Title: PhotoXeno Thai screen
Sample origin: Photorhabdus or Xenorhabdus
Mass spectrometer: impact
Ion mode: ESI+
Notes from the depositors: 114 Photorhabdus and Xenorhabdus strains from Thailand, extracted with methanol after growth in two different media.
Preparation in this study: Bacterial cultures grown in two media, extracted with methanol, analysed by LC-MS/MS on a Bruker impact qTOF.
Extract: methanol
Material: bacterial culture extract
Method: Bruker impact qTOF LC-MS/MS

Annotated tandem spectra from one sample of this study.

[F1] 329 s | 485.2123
97.027[18] (C5H5O2+)
159.044[31] (C10H7O2+)
215.106[79] (C14H15O2+)
215.139[29] (C10H19N2O3+)
216.110[15]
217.081[21] (C8H13N2O5+)
232.133[60] (C14H18NO2+)
233.117[30] (C14H17O3+)
244.129[32]
250.144[46] (C14H20NO3+)
390.153[24] (C20H24NO7+ loss of C2H9NO3)
407.181[16] (C20H27N2O7+ loss of C2H6O3)
449.191[100] (C22H29N2O8+ loss of 2 H2O)
450.195[23]
Annotation: Ion C22H33N2O10+, likely [M+H]+ of C22H32N2O10; structure open. Class: Carboxylic acids and derivatives. Confidence 0.96.
Ranked candidates for C22H32N2O10 [M+H]+: CC(=O)NC(CC(=O)O)C(O)C(O)C(=O)NC(CC(C)C)C(O)Cc1cccc(O)c1C(=O)O (in silico) (18%) | none of these (82%)

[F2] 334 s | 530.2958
120.080[10]
127.086[41] (C6H11N2O+)
128.089[3]
155.081[47] (C7H11N2O2+)
156.084[3]
183.149[3]
217.134[3]
229.154[100] (C11H21N2O3+)
230.158[11]
274.154[3]
284.139[5]
302.149[6] (C16H20N3O3+)
376.223[4]
530.296[5] (C27H40N5O6+ precursor)
Annotation: Ion C27H40N5O6+, likely [M+H]+ of C27H39N5O6; structure open. Class: Polypeptides. Confidence 0.99.
Ranked candidates for C27H39N5O6 [M+H]+: CCC(C)C(NC(=O)C1CCCN1C(=O)C(Cc1ccccc1)NC(=O)C1CCCN1C(=O)CN)C(=O)O (49%) | CC(C)CC(NC(=O)C1CCCN1C(=O)C(Cc1ccccc1)NC(=O)C1CCCN1C(=O)CN)C(=O)O (21%) | none of these (30%)

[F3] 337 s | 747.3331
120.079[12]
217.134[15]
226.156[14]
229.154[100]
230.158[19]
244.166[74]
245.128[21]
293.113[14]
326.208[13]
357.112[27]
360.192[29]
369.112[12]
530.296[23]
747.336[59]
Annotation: Unassigned.

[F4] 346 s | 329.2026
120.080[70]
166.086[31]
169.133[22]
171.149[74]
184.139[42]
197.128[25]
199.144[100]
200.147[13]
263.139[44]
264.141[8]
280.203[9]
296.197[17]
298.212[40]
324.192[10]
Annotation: Unknown.

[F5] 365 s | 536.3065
126.054[4] (C6H8NO2+)
183.113[5] (C9H15N2O2+)
195.112[3]
229.154[57] (C11H21N2O3+)
230.158[6]
308.160[4]
326.207[100]
327.210[16]
Annotation: Ion C26H42N5O7+, likely [M+H]+ of C26H41N5O7; structure open. Class: Polypeptides. Confidence 1.00.
Ranked candidates for C26H41N5O7 [M+H]+: CCC(C)C(NC(=O)C1CCCN1C(=O)C1CCCN1C(=O)C(NC(=O)C1CCC(=O)N1)C(C)C)C(=O)O (in silico) (10%) | CC(C)CC(NC(=O)C1CCCN1C(=O)C1CCCN1C(=O)C(NC(=O)C1CCC(=O)N1)C(C)C)C(=O)O (in silico) (6%) | none of these (84%)

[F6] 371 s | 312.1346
129.069[13] (C10H9+ loss of C7H9N3O3)
144.080[8] (C10H10N+ loss of C7H8N2O3)
146.059[20] (C9H8NO+ loss of C8H10N2O2)
156.080[83] (C11H10N+ loss of C6H8N2O3)
157.085[9]
168.081[14] (C12H10N+ loss of C5H8N2O3)
170.096[10] (C12H12N+ loss of C5H6N2O3)
180.080[8] (C13H10N+ loss of C4H8N2O3)
188.070[20] (C11H10NO2+ loss of C6H8N2O)
194.096[20] (C14H12N+ loss of C3H6N2O3)
223.087[7] (C14H11N2O+ loss of C3H7NO2)
295.108[100] (C17H15N2O3+ loss of NH3)
296.110[19]
312.134[30] (C17H18N3O3+ precursor)
Annotation: Ion formula C17H18N3O3+; adduct and structure open. Confidence 0.99.

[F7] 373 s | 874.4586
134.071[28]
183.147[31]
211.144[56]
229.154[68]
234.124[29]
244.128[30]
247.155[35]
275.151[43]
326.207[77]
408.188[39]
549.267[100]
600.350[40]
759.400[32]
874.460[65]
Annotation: No annotation.

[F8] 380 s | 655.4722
114.091[3]
142.086[6] (C7H12NO2+)
185.165[8] (C10H21N2O+)
196.134[14] (C11H18NO2+)
213.159[21] (C11H21N2O2+)
214.162[4]
227.176[3]
229.154[5] (C11H21N2O3+)
263.139[4]
326.243[100]
327.247[19]
360.193[6]
439.327[61] (C23H43N4O4+)
440.330[15]
Annotation: Ion C33H63N6O7+, likely [M+H]+ of C33H62N6O7; structure open. Class: Carboxylic acids and derivatives. Confidence 0.96.

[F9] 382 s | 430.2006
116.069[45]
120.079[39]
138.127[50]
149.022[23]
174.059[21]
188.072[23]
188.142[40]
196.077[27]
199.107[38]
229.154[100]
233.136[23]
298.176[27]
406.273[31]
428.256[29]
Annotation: Not annotated.

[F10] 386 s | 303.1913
95.084[11] (C7H11+)
97.063[19] (C6H9O+)
98.022[8] (C4H4NO2+)
99.006[11] (C4H3O3+)
107.084[18] (C8H11+ loss of C6H16N2O5)
109.100[8] (C8H13+ loss of C6H14N2O5)
111.079[7] (C7H11O+ loss of C7H16N2O4)
111.116[9] (C8H15+ loss of C6H12N2O5)
116.033[31] (C4H6NO3+ loss of C10H21NO2)
133.060[100] (C4H9N2O3+ loss of C10H18O2)
135.116[38] (C10H15+ loss of C4H12N2O5)
153.127[27] (C10H17O+ loss of C4H10N2O4)
170.154[8] (C10H20NO+ loss of C4H7NO4)
268.154[9] (C14H22NO4+ loss of H2O + NH3)
Annotation: Ion C14H27N2O5+, likely [M+H]+ of C14H26N2O5; structure open. Class: Carboxylic acids and derivatives. Confidence 0.99.

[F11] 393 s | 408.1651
131.048[6] (C9H7O+)
158.045[10] (C6H8NO4+)
159.044[49] (C10H7O2+)
173.059[6] (C11H9O2+)
176.055[5] (C6H10NO5+)
177.055[7] (C10H9O3+)
197.096[12] (C14H13O+)
215.107[100] (C14H15O2+ loss of C6H11NO6)
216.110[13]
226.107[7] (C11H16NO4+ loss of C9H10O4)
232.133[29] (C14H18NO2+ loss of C6H8O6)
233.117[21] (C14H17O3+ loss of C6H9NO5)
372.145[8] (C20H22NO6+ loss of 2 H2O)
390.152[5] (C20H24NO7+ loss of H2O)
Annotation: Ion C20H26NO8+, likely [M+H]+ of C20H25NO8; structure open. Confidence 0.98.
Ranked candidates for C20H25NO8 [M+H]+: CC(C)CC(NC(=O)C(O)C1OC(=O)CC1O)C1Cc2cccc(O)c2C(=O)O1 (in silico) (17%) | none of these (83%)

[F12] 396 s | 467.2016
97.027[8] (C5H5O2+)
140.034[8] (C6H6NO3+)
159.044[24] (C10H7O2+)
215.107[62] (C14H15O2+)
216.110[9]
217.082[12] (C8H13N2O5+)
232.133[47] (C14H18NO2+)
233.117[22] (C14H17O3+)
250.144[41] (C14H20NO3+)
372.144[12] (C20H22NO6+ loss of C2H9NO3)
390.155[18] (C20H24NO7+ loss of C2H7NO2)
407.181[13] (C20H27N2O7+ loss of C2H4O2)
449.192[100] (C22H29N2O8+ loss of H2O)
450.195[23]
Annotation: Ion C22H31N2O9+, likely [M+H]+ of C22H30N2O9; structure open. Confidence 0.99.

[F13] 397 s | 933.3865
215.107[5] (C14H15O2+)
217.081[3]
232.133[2]
233.119[3]
250.144[6] (C14H20NO3+)
372.143[3]
390.155[5]
407.181[4]
431.182[3]
449.191[100]
450.195[25]
451.197[4]
467.202[35]
468.205[8]
Annotation: Ion formula C44H61N4O18+; adduct and structure open. Confidence 0.92.
Ranked candidates for C22H30N2O9 [2M+H]+: CC(=O)NC(CC(=O)O)C(O)C(O)C(=O)NC(CC(C)C)C1Cc2cccc(O)c2C(=O)O1 (in silico) (15%) | none of these (85%)

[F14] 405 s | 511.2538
102.054[4]
110.069[3]
116.069[4]
120.079[3]
128.070[3]
130.064[8] (C9H8N+)
227.118[69] (C14H15N2O+)
228.121[10]
229.155[21]
255.113[100]
256.117[11]
283.108[34] (C16H15N2O3+)
284.111[5]
380.163[4] (C26H22NO2+ loss of CH13N3O4)
Annotation: Ion C27H35N4O6+, likely [M+H]+ of C27H34N4O6; structure open. Confidence 0.94.

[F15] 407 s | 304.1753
95.084[8] (C7H11+)
97.063[14] (C6H9O+)
105.069[3]
107.084[15] (C8H11+ loss of C6H15NO6)
109.100[5] (C8H13+ loss of C6H13NO6)
111.079[4]
111.116[4]
116.033[36] (C4H6NO3+ loss of C10H20O3)
117.036[3]
134.044[100] (C4H8NO4+ loss of C10H18O2)
135.047[5]
135.116[23] (C10H15+ loss of C4H11NO6)
136.119[3]
153.126[8] (C10H17O+ loss of C4H9NO5)
Annotation: Ion C14H26NO6+, likely [M+H]+ of C14H25NO6; structure open. Class: Carboxylic acids and derivatives. Confidence 0.99.
Ranked candidates for C14H25NO6 [M+H]+: 3-hydroxydecanoyl aspartic acid, CCCCCCCC(O)CC(=O)NC(CC(=O)O)C(=O)O (in silico) (15%) | none of these (85%)

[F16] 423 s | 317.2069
95.084[8] (C7H11+)
97.063[12] (C6H9O+)
97.100[8]
99.007[8] (C4H3O3+)
107.084[15] (C8H11+)
109.100[7]
111.079[9] (C7H11O+)
116.033[28] (C4H6NO3+)
121.100[7] (C9H13+ loss of C6H16N2O5)
133.060[100] (C4H9N2O3+ loss of C11H20O2)
149.132[35] (C11H17+ loss of C4H12N2O5)
167.143[13] (C11H19O+ loss of C4H10N2O4)
184.170[7] (C11H22NO+ loss of C4H7NO4)
282.170[8] (C15H24NO4+ loss of H2O + NH3)
Annotation: Level 3: related to FA 11:1 amide of asparagine, with +H2O (+18.0106 Da). Ion formula C15H29N2O5+. Suggests water added: a hydrated form, or a less dehydrated ion of the same compound. Treat the relationship as a lead only.

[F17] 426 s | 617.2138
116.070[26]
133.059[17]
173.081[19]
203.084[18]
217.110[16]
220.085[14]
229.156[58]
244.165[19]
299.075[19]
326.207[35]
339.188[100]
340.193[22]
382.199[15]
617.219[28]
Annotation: No annotation.

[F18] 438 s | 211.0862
98.058[8]
115.053[28]
140.049[13]
142.065[6]
154.073[6]
166.064[6] (C12H8N+ loss of CH3NO)
167.061[20] (C11H7N2+ loss of C2H4O)
168.068[13]
169.076[100] (C11H9N2+ loss of C2H2O)
170.079[14]
192.068[9]
193.076[76] (C13H9N2+ loss of H2O)
194.079[7]
211.087[99] (C13H11N2O+ precursor)
Annotation: C13H10N2O, [M+H]+: 1-acetyl beta carboline or an isomer (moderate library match). CC(=O)c1nccc2c1[nH]c1ccccc12. Belongs to Harmala alkaloids.

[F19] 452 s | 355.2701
95.084[10] (C7H11+)
97.064[7] (C6H9O+)
112.086[24] (C5H10N3+)
114.101[9] (C5H12N3+)
115.085[15] (C5H11N2O+)
116.070[49] (C5H10NO2+)
121.100[8] (C9H13+)
130.096[11] (C5H12N3O+)
158.092[53] (C6H12N3O2+ loss of C12H23NO)
163.148[8] (C12H19+ loss of C6H16N4O3)
175.119[52] (C6H15N4O2+ loss of C12H20O)
296.222[19] (C17H30NO3+ loss of CH5N3)
338.243[13] (C18H32N3O3+ loss of NH3)
355.269[100] (C18H35N4O3+ precursor)
Annotation: Ion C18H35N4O3+, likely [M+H]+ of C18H34N4O3; structure open. Class: Carboxylic acids and derivatives. Confidence 0.98.

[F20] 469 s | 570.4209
185.164[47] (C10H21N2O+)
199.179[20] (C11H23N2O+)
213.160[100] (C11H21N2O2+)
214.163[9]
227.175[40]
228.178[6]
245.185[41] (C12H25N2O3+)
281.221[6] (C16H29N2O2+)
326.244[52] (C17H32N3O3+)
340.261[7] (C18H34N3O3+)
358.269[14] (C18H36N3O4+)
411.337[8] (C27H43N2O+ loss of C2H13N3O5)
439.331[11] (C28H43N2O2+ loss of CH13N3O4)
570.419[20] (C29H56N5O6+ precursor)
Annotation: Ion C29H56N5O6+, likely [M+H]+ of C29H55N5O6; structure open. Class: Carboxylic acids and derivatives. Confidence 0.98.

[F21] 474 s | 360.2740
95.084[13] (C7H11+)
104.033[48] (C3H6NO3+)
113.095[35] (C7H13O+)
133.101[19] (C10H13+)
266.248[34] (C17H32NO+ loss of C2H6O4)
278.248[62] (C18H32NO+ loss of CH6O4)
279.250[14]
280.262[12] (C18H34NO+ loss of CH4O4)
296.259[100] (C18H34NO2+ loss of CH2O2 + H2O)
297.263[17]
314.270[37] (C18H36NO3+ loss of CH2O2)
324.253[14] (C19H34NO3+ loss of 2 H2O)
342.263[30] (C19H36NO4+ loss of H2O)
360.274[19] (C19H38NO5+ precursor)
Annotation: Ion C19H38NO5+, likely [M+H]+ of C19H37NO5; structure open. Confidence 0.98.
Ranked candidates for C19H37NO5 [M+H]+: 2-amino-3-hydroxy-2-(hydroxymethyl)-12-oxooctadecanoic acid, CCCCCCC(=O)CCCCCCCCC(O)C(N)(CO)C(=O)O (43%) | CCCCCCCCCCCC=CCC(O)C(O)C(N)(CO)C(=O)O (in silico) (3%) | none of these (54%)

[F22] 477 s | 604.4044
120.080[51]
135.091[88] (C8H11N2+)
185.165[68] (C10H21N2O+)
199.180[21] (C11H23N2O+)
213.160[100] (C11H21N2O2+)
227.175[41] (C12H23N2O2+)
233.165[28] (C14H21N2O+)
245.185[21] (C12H25N2O3+)
248.176[73] (C14H22N3O+)
261.160[23]
276.171[61]
326.245[31]
360.227[25] (C20H30N3O3+)
389.255[24] (C21H33N4O3+)
Annotation: Ion C32H54N5O6+, likely [M+H]+ of C32H53N5O6; structure open. Confidence 0.96.

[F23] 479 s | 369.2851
106.064[14] (C7H8N+)
107.085[8] (C8H11+)
109.100[7] (C8H13+)
112.086[16] (C5H10N3+)
114.101[7] (C5H12N3+)
115.086[10] (C5H11N2O+)
116.070[34] (C5H10NO2+)
121.100[8] (C9H13+)
158.093[31]
175.119[28] (C6H15N4O2+ loss of C13H22O)
310.236[8] (C18H32NO3+ loss of CH5N3)
352.260[15] (C19H34N3O3+ loss of NH3)
367.142[5]
369.286[100] (C19H37N4O3+ precursor)
Annotation: Ion C19H37N4O3+, likely [M+H]+ of C19H36N4O3; structure open. Class: Carboxylic acids and derivatives. Confidence 0.95.

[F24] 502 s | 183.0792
97.967[45]
107.084[18]
115.053[100] (C9H7+ loss of C4H4O)
127.054[36] (C10H7+ loss of C3H4O)
128.061[87]
129.068[40] (C10H9+ loss of C3H2O)
145.063[19] (C10H9O+ loss of C3H2)
152.061[32]
153.070[97] (C12H9+ loss of CH2O)
154.076[37]
155.060[50]
155.084[65] (C12H11+ loss of CO)
165.070[75] (C13H9+ loss of H2O)
183.082[29]
Annotation: Ion formula C13H11O+; adduct and structure open. Confidence 0.99.

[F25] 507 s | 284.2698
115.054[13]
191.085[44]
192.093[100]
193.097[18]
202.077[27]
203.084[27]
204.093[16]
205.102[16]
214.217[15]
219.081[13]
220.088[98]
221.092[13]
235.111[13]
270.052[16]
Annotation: Unknown.

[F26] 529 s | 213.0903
103.053[27] (C8H7+ loss of C6H6O2)
107.048[100] (C7H7O+ loss of C7H6O)
109.027[9] (C6H5O2+ loss of C8H8)
115.053[11] (C9H7+ loss of C5H6O2)
128.061[17]
135.043[36] (C8H7O2+ loss of C6H6)
141.069[15] (C11H9+ loss of C3H4O2)
152.062[55]
165.070[70] (C13H9+ loss of CH4O2)
166.076[22]
167.084[26] (C13H11+ loss of CH2O2)
176.062[17]
177.070[16] (C14H9+ loss of 2 H2O)
213.092[8] (C14H13O2+ precursor)
Annotation: Ion formula C14H13O2+; adduct and structure open. Confidence 1.00.

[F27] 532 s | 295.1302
120.080[56]
166.085[12] (C9H12NO2+ loss of C5H7NO3)
190.086[100] (C11H12NO2+ loss of C3H7NO3)
191.088[14]
193.099[13]
204.100[10] (C12H14NO2+ loss of C2H5NO3)
205.109[54]
213.091[10]
236.082[28]
237.090[20]
249.089[10]
266.119[28]
280.133[21]
281.140[31]
Annotation: Ion C14H19N2O5+, likely [M+H]+ of C14H18N2O5; structure open. Class: Carboxylic acids and derivatives. Confidence 0.94.

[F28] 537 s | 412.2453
95.084[5] (C7H11+)
97.099[5] (C7H13+)
107.084[7] (C8H11+)
109.100[3]
119.084[100] (C9H11+)
120.088[8]
123.116[6] (C9H15+)
135.080[10] (C9H11O+)
155.010[3]
240.234[7]
271.227[96] (C16H31O3+ loss of C2H8NO4P)
272.230[15]
273.233[4]
351.191[4] (C16H32O6P+ loss of C2H7NO)
Annotation: Fragments are those of a lysophosphatidylethanolamine. Mass fits LPE 13:0, C18H38NO7P, as [M+H]+.

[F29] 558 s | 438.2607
95.084[5] (C7H11+)
97.100[3]
98.983[3]
109.100[3]
121.101[4]
135.115[3]
155.009[7] (C3H8O5P+)
173.020[3]
266.249[11] (C17H32NO+ loss of C3H9O6P)
271.227[3]
297.243[100] (C18H33O3+ loss of C2H8NO4P)
298.246[16]
299.250[3]
438.262[3] (C20H41NO7P+ precursor)
Annotation: Lipid: LPE 15:1 (C20H40NO7P, [M+H]+). Double-bond position and branching are not determined.

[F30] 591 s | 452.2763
95.084[4]
98.983[4] (H4O4P+)
109.099[4] (C8H13+)
111.115[2]
121.100[2]
135.117[3]
142.025[3]
155.010[10] (C3H8O5P+)
216.062[7]
237.222[4]
280.263[13] (C18H34NO+ loss of C3H9O6P)
311.258[100] (C19H35O3+ loss of C2H8NO4P)
312.262[23]
313.262[3]
Annotation: Level 3: LPE 16:1 | C21H42NO7P | [M+H]+. The chain is known only by its carbons and double bonds.
